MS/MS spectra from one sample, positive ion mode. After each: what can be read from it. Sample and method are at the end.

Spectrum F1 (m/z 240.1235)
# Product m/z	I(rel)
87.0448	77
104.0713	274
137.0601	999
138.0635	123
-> Ion formula C12H18NO4+; adduct and structure open. (p = 1.00). Retention time: 1.1 min.
Annotated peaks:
- 137.0601 C8H9O2+
- 104.0713 C4H10NO2+
- 87.0448 C4H7O2+

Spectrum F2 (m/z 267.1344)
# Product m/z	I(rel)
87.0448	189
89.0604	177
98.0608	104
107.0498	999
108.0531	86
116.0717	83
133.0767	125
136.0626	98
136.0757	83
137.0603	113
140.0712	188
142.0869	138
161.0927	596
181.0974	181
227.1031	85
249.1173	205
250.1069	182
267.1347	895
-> Ion C13H19N2O4+, likely [M+H]+ of C13H18N2O4; structure open. (p = 0.95). Retention time: 1.2 min.
Annotated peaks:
- 267.1347 precursor
- 227.1031 C10H15N2O4+ loss of C3H4
- 181.0974 C9H13N2O2+ loss of C4H6O2
- 161.0927 C6H13N2O3+
- 142.0869 C7H12NO2+
- 140.0712 C7H10NO2+
- 137.0603 C8H9O2+
- 136.0757 C8H10NO+
- 133.0767 C8H9N2+
- 116.0717 C5H10NO2+
- 107.0498 C7H7O+
- 98.0608 C5H8NO+
- 89.0604 C4H9O2+
- 87.0448 C4H7O2+

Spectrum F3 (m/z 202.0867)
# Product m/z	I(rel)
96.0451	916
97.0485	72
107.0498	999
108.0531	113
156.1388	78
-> Tentative composition C12H12NO2+. (p = 0.83). Retention time: 1.2 min.
Annotated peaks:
- 107.0498 C7H7O+ loss of C5H5NO
- 96.0451 C5H6NO+

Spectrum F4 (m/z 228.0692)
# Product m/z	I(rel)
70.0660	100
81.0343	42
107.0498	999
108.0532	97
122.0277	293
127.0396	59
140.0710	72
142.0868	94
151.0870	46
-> Ion C10H14NO3S+, likely [M+H]+ of C10H13NO3S; structure open. Class: Carboxylic acids and derivatives. (p = 0.97). Retention time: 1.2 min.
Candidates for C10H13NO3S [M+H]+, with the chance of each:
- 2-[(2-hydroxyphenyl)methylamino]-3-sulfanylpropanoic acid, O=C(O)C(CS)NCc1ccccc1O 11%
- something else 89%
Annotated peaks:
- 142.0868 C7H12NO2+ loss of C3H2OS
- 140.0710 C7H10NO2+ loss of C3H4OS
- 127.0396 C6H7O3+
- 122.0277 C3H8NO2S+
- 107.0498 C7H7O+
- 81.0343 C5H5O+
- 70.0660 C4H8N+

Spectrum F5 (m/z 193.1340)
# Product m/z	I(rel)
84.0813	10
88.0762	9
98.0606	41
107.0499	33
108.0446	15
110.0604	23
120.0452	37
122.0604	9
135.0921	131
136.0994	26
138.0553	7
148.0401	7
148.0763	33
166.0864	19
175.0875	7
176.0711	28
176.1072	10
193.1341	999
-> Ion formula C11H17N2O+; adduct and structure open. (p = 0.99). Retention time: 1.2 min.
Annotated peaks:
- 193.1341 precursor
- 176.1072 C11H14NO+ loss of NH3
- 148.0763 C9H10NO+ loss of C2H7N
- 136.0994 C8H12N2+•
- 135.0921 C8H11N2+ loss of C3H6O
- 122.0604 C7H8NO+ loss of C4H9N
- 120.0452 C7H6NO+ loss of C4H11N
- 110.0604 C6H8NO+ loss of C5H9N
- 108.0446 C6H6NO+ loss of C5H11N
- 107.0499 C7H7O+ loss of C4H10N2
- 98.0606 C5H8NO+ loss of C6H9N
- 88.0762 C4H10NO+
- 84.0813 C5H10N+

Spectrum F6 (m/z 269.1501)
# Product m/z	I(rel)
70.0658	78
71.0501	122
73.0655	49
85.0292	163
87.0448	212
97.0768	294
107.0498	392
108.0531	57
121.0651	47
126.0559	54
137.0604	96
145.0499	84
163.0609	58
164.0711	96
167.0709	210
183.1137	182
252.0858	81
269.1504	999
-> Best formula C13H20N2O4 as [M+H]+; not identified further. Retention time: 1.3 min.
Annotated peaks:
- 269.1504 precursor
- 183.1137 C9H15N2O2+ loss of C4H6O2
- 167.0709 C9H11O3+
- 164.0711 C9H10NO2+
- 145.0499 C6H9O4+
- 137.0604 C8H9O2+
- 126.0559 C6H8NO2+
- 121.0651 C8H9O+
- 107.0498 C7H7O+
- 97.0768 C5H9N2+
- 87.0448 C4H7O2+
- 85.0292 C4H5O2+
- 73.0655 C4H9O+
- 71.0501 C4H7O+
- 70.0658 C4H8N+

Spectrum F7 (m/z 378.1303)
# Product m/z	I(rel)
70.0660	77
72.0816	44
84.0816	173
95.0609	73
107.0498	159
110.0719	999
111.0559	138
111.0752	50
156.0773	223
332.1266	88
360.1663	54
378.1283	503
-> Not annotated. Retention time: 1.3 min.

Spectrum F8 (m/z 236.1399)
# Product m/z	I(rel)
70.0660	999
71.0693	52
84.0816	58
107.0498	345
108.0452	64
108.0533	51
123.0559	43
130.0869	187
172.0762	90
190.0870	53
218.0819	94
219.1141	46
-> Ion formula C12H18N3O2+; adduct and structure open. (p = 0.99). Retention time: 1.3 min.
Annotated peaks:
- 219.1141 C12H15N2O2+ loss of NH3
- 190.0870 C11H12NO2+ loss of CH6N2
- 172.0762 C11H10NO+ loss of CH8N2O
- 130.0869 C6H12NO2+
- 123.0559 C6H7N2O+
- 108.0452 C6H6NO+
- 107.0498 C7H7O+
- 84.0816 C5H10N+
- 70.0660 C4H8N+

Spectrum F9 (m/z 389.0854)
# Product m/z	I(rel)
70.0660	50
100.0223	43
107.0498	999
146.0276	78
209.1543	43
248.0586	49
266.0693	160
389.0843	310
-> Unknown. Retention time: 1.4 min.

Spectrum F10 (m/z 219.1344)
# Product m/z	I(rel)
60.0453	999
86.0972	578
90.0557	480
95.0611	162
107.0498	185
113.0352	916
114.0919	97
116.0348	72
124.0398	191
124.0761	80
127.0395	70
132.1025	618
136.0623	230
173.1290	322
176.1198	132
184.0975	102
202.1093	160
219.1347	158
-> Ion C9H19N2O4+, likely [M+H]+ of C9H18N2O4; structure open. Class: Carboxylic acids and derivatives. (p = 1.00). Retention time: 1.4 min.
Candidates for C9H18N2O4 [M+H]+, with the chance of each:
- Serylleucine, CC(C)CC(NC(=O)C(N)CO)C(=O)O 20%
- Ser-Ile, CCC(C)C(NC(=O)C(N)CO)C(=O)O 5%
- something else 75%
Annotated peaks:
- 219.1347 precursor
- 202.1093 C9H16NO4+ loss of NH3
- 184.0975 C9H14NO3+ loss of H2O + NH3
- 173.1290 C8H17N2O2+ loss of CH2O2
- 132.1025 C6H14NO2+ loss of C3H5NO2
- 127.0395 C6H7O3+ loss of C3H12N2O
- 124.0761 C7H10NO+ loss of C2H9NO3
- 124.0398 C6H6NO2+ loss of C3H13NO2
- 116.0348 C4H6NO3+
- 114.0919 C6H12NO+
- 113.0352 C4H5N2O2+
- 107.0498 C7H7O+
- 95.0611 C5H7N2+
- 90.0557 C3H8NO2+
- 86.0972 C5H12N+
- 60.0453 C2H6NO+

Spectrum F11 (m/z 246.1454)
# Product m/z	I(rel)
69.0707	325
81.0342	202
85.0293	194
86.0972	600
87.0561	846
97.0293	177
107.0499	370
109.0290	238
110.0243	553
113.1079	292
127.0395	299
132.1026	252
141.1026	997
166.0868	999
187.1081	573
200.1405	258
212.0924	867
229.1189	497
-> Ion C10H20N3O4+, likely [M+H]+ of C10H19N3O4; structure open. Class: Carboxylic acids and derivatives. (p = 1.00). Retention time: 1.4 min.
Annotated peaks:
- 229.1189 C10H17N2O4+ loss of NH3
- 200.1405 C9H18N3O2+ loss of CH2O2
- 187.1081 C8H15N2O3+ loss of C2H5NO
- 166.0868 C9H12NO2+ loss of CH8N2O2
- 141.1026 C7H13N2O+
- 132.1026 C6H14NO2+
- 127.0395 C6H7O3+
- 113.1079 C6H13N2+
- 110.0243 C5H4NO2+
- 109.0290 C6H5O2+
- 107.0499 C7H7O+
- 97.0293 C5H5O2+
- 87.0561 C3H7N2O+
- 86.0972 C5H12N+
- 85.0293 C4H5O2+
- 81.0342 C5H5O+
- 69.0707 C5H9+

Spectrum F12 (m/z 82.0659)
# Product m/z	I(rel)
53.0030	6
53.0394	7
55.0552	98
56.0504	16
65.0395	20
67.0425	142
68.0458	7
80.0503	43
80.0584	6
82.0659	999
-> Ion formula C5H8N+; adduct and structure open. (p = 0.92). Retention time: 1.4 min.
Candidates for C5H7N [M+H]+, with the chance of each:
- 2-Methyl-1H-pyrrole, Cc1ccc[nH]1 14%
- 1-Methylpyrrole, Cn1cccc1 6%
- something else 80%
Annotated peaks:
- 82.0659 precursor
- 65.0395 C5H5+ loss of NH3
- 56.0504 C3H6N+ loss of C2H2
- 55.0552 C4H7+ loss of HCN
- 53.0394 C4H5+ loss of CH3N

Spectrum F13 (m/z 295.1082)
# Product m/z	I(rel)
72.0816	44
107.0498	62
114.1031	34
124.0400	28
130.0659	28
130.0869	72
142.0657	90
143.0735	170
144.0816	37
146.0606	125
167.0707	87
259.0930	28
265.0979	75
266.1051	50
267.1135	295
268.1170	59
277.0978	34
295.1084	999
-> Ion C17H15N2O3+, likely [M+H]+ of C17H14N2O3; structure open. (p = 0.90). Retention time: 1.4 min.
Annotated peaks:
- 295.1084 precursor
- 277.0978 C17H13N2O2+ loss of H2O
- 267.1135 C16H15N2O2+ loss of CO
- 265.0979 C16H13N2O2+ loss of CH2O
- 167.0707 C9H11O3+
- 146.0606 C9H8NO+
- 144.0816 C10H10N+
- 143.0735 C10H9N+•
- 142.0657 C10H8N+
- 130.0659 C9H8N+
- 124.0400 C6H6NO2+
- 107.0498 C7H7O+

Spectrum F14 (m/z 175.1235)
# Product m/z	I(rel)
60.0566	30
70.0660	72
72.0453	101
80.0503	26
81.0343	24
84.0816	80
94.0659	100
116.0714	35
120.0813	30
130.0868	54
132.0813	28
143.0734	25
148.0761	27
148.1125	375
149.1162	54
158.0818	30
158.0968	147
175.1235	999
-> Ion formula C11H15N2+; adduct and structure open. Possibly formed in the source. (p = 0.97). Retention time: 1.4 min.
Annotated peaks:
- 175.1235 precursor
- 158.0968 C11H12N+ loss of NH3
- 148.1125 C10H14N+ loss of HCN
- 132.0813 C9H10N+ loss of C2H5N
- 120.0813 C8H10N+ loss of C3H5N
- 94.0659 C6H8N+ loss of C5H7N
- 84.0816 C5H10N+ loss of C6H5N
- 80.0503 C5H6N+ loss of C6H9N
- 70.0660 C4H8N+

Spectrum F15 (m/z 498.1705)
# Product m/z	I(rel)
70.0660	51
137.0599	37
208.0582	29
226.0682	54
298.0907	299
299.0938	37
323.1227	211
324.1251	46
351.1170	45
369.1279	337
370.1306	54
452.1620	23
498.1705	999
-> (anNAM)-Ae, CC(=O)NC1C2OCC(O2)C(O)C1OC(C)C(=O)NC(C)C(=O)NC(CCC(=O)O)C(=O)O or a close isomer (C19H29N3O11, [M+Na]+). Class: Carboxylic acids and derivatives. (p = 0.90). Retention time: 1.5 min.
Candidates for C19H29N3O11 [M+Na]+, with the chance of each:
- (anNAM)-Ae, CC(=O)NC1C2OCC(O2)C(O)C1OC(C)C(=O)NC(C)C(=O)NC(CCC(=O)O)C(=O)O 43%
- something else 57%
Annotated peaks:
- 498.1705 precursor
- 369.1279 C14H22N2NaO8+
- 351.1170 C13H21NO10+•
- 323.1227 C13H20N2NaO6+
- 226.0682 C5H12N3O7+
- 137.0599 C8H9O2+
- 70.0660 C4H8N+

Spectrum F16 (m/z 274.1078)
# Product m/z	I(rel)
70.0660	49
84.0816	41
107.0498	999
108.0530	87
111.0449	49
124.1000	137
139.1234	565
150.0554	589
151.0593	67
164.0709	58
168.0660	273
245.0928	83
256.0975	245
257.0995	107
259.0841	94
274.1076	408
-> Ion C15H16NO4+, likely [M+H]+ of C15H15NO4; structure open. (p = 0.95). Retention time: 1.5 min.
Annotated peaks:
- 274.1076 precursor
- 256.0975 C15H14NO3+ loss of H2O
- 168.0660 C8H10NO3+
- 164.0709 C9H10NO2+
- 150.0554 C8H8NO2+
- 111.0449 C6H7O2+
- 107.0498 C7H7O+
- 84.0816 C5H10N+
- 70.0660 C4H8N+

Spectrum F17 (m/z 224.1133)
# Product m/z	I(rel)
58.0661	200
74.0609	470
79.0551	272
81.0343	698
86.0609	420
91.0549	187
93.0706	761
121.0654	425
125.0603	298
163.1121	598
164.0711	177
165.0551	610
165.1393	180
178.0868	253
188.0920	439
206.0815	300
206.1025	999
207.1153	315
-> Ion formula C8H18NO6+; adduct and structure open. (p = 0.91). Retention time: 1.5 min.
Candidates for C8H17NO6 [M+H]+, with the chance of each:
- N-(1,3,4,5,6-pentahydroxyhexan-2-yl)acetamide, CC(=O)NC(CO)C(O)C(O)C(O)CO 14%
- something else 86%
Annotated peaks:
- 206.1025 C8H16NO5+ loss of H2O
- 188.0920 C8H14NO4+ loss of 2 H2O
- 125.0603 C7H9O2+ loss of CH9NO4
- 93.0706 C7H9+
- 91.0549 C7H7+
- 86.0609 C4H8NO+
- 81.0343 C5H5O+
- 79.0551 C6H7+
- 74.0609 C3H8NO+
- 58.0661 C3H8N+

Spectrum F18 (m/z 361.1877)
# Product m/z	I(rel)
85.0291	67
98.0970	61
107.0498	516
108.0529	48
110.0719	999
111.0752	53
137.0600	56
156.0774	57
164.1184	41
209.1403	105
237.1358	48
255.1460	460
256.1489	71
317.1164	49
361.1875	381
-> Ion C18H25N4O4+, likely [M+H]+ of C18H24N4O4; structure open. Class: Carboxylic acids and derivatives. (p = 0.95). Retention time: 1.6 min.
Annotated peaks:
- 361.1875 precursor
- 255.1460 C11H19N4O3+
- 237.1358 C11H17N4O2+
- 209.1403 C10H17N4O+
- 164.1184 C9H14N3+
- 156.0774 C6H10N3O2+
- 137.0600 C8H9O2+
- 110.0719 C5H8N3+
- 107.0498 C7H7O+
- 98.0970 C6H12N+
- 85.0291 C4H5O2+

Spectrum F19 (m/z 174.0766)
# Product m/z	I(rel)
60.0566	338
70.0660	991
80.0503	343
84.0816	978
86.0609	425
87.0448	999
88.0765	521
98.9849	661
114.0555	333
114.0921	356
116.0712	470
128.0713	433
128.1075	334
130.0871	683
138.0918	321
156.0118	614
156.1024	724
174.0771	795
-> Ion formula C7H12NO4+; adduct and structure open. (p = 0.99). Retention time: 1.6 min.
Annotated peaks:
- 174.0771 precursor
- 130.0871 C6H12NO2+ loss of CO2
- 128.0713 C6H10NO2+ loss of CH2O2
- 116.0712 C5H10NO2+ loss of C2H2O2
- 114.0555 C5H8NO2+ loss of C2H4O2
- 88.0765 C4H10NO+ loss of C3H2O3
- 87.0448 C4H7O2+ loss of C3H5NO2
- 86.0609 C4H8NO+ loss of C3H4O3
- 84.0816 C5H10N+ loss of C2H2O4
- 80.0503 C5H6N+ loss of C2H6O4
- 70.0660 C4H8N+

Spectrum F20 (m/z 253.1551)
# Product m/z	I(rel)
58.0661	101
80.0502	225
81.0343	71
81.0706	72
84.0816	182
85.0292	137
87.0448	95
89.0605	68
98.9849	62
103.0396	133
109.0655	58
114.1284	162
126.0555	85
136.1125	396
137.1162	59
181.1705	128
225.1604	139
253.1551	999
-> Best formula C13H20N2O3 as [M+H]+; not identified further. Retention time: 1.6 min.
Annotated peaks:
- 253.1551 precursor
- 225.1604 C12H21N2O2+ loss of CO
- 181.1705 C11H21N2+ loss of C2O3
- 136.1125 C9H14N+
- 126.0555 C6H8NO2+
- 114.1284 C7H16N+
- 109.0655 C7H9O+
- 103.0396 C4H7O3+
- 87.0448 C4H7O2+
- 85.0292 C4H5O2+
- 84.0816 C5H10N+
- 81.0706 C6H9+
- 81.0343 C5H5O+
- 80.0502 C5H6N+
- 58.0661 C3H8N+

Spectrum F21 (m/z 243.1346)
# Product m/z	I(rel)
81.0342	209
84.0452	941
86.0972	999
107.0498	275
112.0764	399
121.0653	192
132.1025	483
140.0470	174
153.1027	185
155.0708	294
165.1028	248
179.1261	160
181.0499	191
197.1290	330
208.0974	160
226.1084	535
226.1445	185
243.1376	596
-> Unassigned. Retention time: 1.8 min.

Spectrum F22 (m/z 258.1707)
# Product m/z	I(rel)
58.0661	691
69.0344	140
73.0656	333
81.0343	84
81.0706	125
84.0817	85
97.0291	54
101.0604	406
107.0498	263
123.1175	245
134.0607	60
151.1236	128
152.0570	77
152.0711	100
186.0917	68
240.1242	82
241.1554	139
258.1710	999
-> Ion formula C13H24NO4+; adduct and structure open. (p = 0.99). Retention time: 1.8 min.
Annotated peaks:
- 258.1710 precursor
- 134.0607 C8H8NO+
- 123.1175 C9H15+
- 107.0498 C7H7O+
- 101.0604 C5H9O2+
- 97.0291 C5H5O2+
- 84.0817 C5H10N+
- 81.0706 C6H9+
- 81.0343 C5H5O+
- 73.0656 C4H9O+
- 69.0344 C4H5O+
- 58.0661 C3H8N+

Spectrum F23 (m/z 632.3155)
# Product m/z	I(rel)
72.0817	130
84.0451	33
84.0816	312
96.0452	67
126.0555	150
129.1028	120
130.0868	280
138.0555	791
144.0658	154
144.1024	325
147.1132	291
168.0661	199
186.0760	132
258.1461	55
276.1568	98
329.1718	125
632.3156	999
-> Ion formula C27H46N5O12+; adduct and structure open. Class: Carboxylic acids and derivatives. (p = 0.94). Retention time: 1.8 min.
Annotated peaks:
- 632.3156 precursor
- 329.1718 C15H25N2O6+
- 276.1568 C11H22N3O5+
- 258.1461 C11H20N3O4+
- 186.0760 C6H10N4O3+•
- 168.0661 C8H10NO3+
- 147.1132 C6H15N2O2+
- 144.1024 C7H14NO2+
- 144.0658 C6H10NO3+
- 138.0555 C7H8NO2+
- 130.0868 C6H12NO2+
- 129.1028 C6H13N2O+
- 126.0555 C6H8NO2+
- 96.0452 C5H6NO+
- 84.0816 C5H10N+
- 84.0451 C4H6NO+
- 72.0817 C4H10N+

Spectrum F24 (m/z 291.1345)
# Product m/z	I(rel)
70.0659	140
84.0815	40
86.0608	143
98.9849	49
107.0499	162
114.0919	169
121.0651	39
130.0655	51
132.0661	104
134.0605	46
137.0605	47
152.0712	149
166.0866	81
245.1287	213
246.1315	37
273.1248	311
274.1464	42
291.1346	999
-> Ion formula C15H19N2O4+; adduct and structure open. (p = 0.98). Retention time: 1.8 min.
Annotated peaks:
- 291.1346 precursor
- 273.1248 C15H17N2O3+ loss of H2O
- 166.0866 C9H12NO2+
- 152.0712 C8H10NO2+
- 137.0605 C8H9O2+
- 134.0605 C8H8NO+
- 132.0661 C5H10NO3+
- 130.0655 C9H8N+
- 121.0651 C8H9O+
- 114.0919 C6H12NO+
- 107.0499 C7H7O+
- 86.0608 C4H8NO+
- 84.0815 C5H10N+
- 70.0659 C4H8N+

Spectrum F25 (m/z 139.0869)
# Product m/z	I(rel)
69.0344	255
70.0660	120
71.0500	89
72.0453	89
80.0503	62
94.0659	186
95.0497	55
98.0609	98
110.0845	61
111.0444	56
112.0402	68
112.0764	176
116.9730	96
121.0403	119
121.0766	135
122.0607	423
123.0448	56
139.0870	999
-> Ion formula C7H11N2O+; adduct and structure open. (p = 1.00). Retention time: 1.8 min.
Annotated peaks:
- 139.0870 precursor
- 122.0607 C7H8NO+ loss of NH3
- 121.0766 C7H9N2+ loss of H2O
- 112.0764 C6H10NO+ loss of HCN
- 98.0609 C5H8NO+ loss of C2H3N
- 95.0497 C6H7O+ loss of CH4N2
- 94.0659 C6H8N+ loss of CH3NO
- 80.0503 C5H6N+ loss of C2H5NO
- 72.0453 C3H6NO+ loss of C4H5N
- 71.0500 C4H7O+ loss of C3H4N2
- 70.0660 C4H8N+ loss of C3H3NO
- 69.0344 C4H5O+ loss of C3H6N2

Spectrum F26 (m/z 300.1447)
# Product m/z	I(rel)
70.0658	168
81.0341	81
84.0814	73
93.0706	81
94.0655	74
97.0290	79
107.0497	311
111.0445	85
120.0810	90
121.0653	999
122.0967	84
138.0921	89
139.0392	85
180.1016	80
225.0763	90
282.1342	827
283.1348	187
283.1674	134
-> No annotation. Retention time: 2.0 min.

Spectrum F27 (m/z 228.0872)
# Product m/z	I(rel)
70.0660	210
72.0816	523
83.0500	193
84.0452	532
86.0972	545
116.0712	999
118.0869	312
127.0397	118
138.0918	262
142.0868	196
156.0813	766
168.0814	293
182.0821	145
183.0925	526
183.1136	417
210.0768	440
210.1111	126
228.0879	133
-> Ion C10H14NO5+, likely [M+H]+ of C10H13NO5; structure open. Class: Carboxylic acids and derivatives. (p = 0.93). Retention time: 2.0 min.
Annotated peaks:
- 228.0879 precursor
- 210.0768 C10H12NO4+ loss of H2O
- 182.0821 C9H12NO3+ loss of CH2O2
- 142.0868 C7H12NO2+ loss of C3H2O3
- 138.0918 C8H12NO+ loss of C2H2O4
- 127.0397 C6H7O3+
- 116.0712 C5H10NO2+
- 84.0452 C4H6NO+
- 83.0500 C5H7O+
- 72.0816 C4H10N+
- 70.0660 C4H8N+

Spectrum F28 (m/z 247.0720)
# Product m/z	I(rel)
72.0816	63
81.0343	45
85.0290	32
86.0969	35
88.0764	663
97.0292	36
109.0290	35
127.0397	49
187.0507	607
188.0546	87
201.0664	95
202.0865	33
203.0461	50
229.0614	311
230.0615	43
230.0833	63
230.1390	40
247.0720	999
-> Level 4: C12H10N2O4 | [M+H]+. Retention time: 2.1 min.
Annotated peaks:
- 247.0720 precursor
- 229.0614 C12H9N2O3+ loss of H2O
- 203.0461 C10H7N2O3+ loss of C2H4O
- 201.0664 C11H9N2O2+ loss of CH2O2
- 187.0507 C10H7N2O2+ loss of C2H4O2
- 127.0397 C6H7O3+
- 109.0290 C6H5O2+
- 97.0292 C5H5O2+
- 85.0290 C4H5O2+
- 81.0343 C5H5O+

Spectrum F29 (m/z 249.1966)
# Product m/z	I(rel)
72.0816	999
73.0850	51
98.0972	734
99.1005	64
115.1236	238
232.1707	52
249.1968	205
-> Ion C15H25N2O+, likely [M+H]+ of C15H24N2O; structure open. (p = 0.73). Retention time: 2.1 min.
Annotated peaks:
- 249.1968 precursor
- 232.1707 C15H22NO+ loss of NH3
- 115.1236 C6H15N2+
- 98.0972 C6H12N+
- 72.0816 C4H10N+

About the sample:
Organism or sample type: Cyrtopodium glutiniferum
MS platform: Q Exactive Plus
Preparation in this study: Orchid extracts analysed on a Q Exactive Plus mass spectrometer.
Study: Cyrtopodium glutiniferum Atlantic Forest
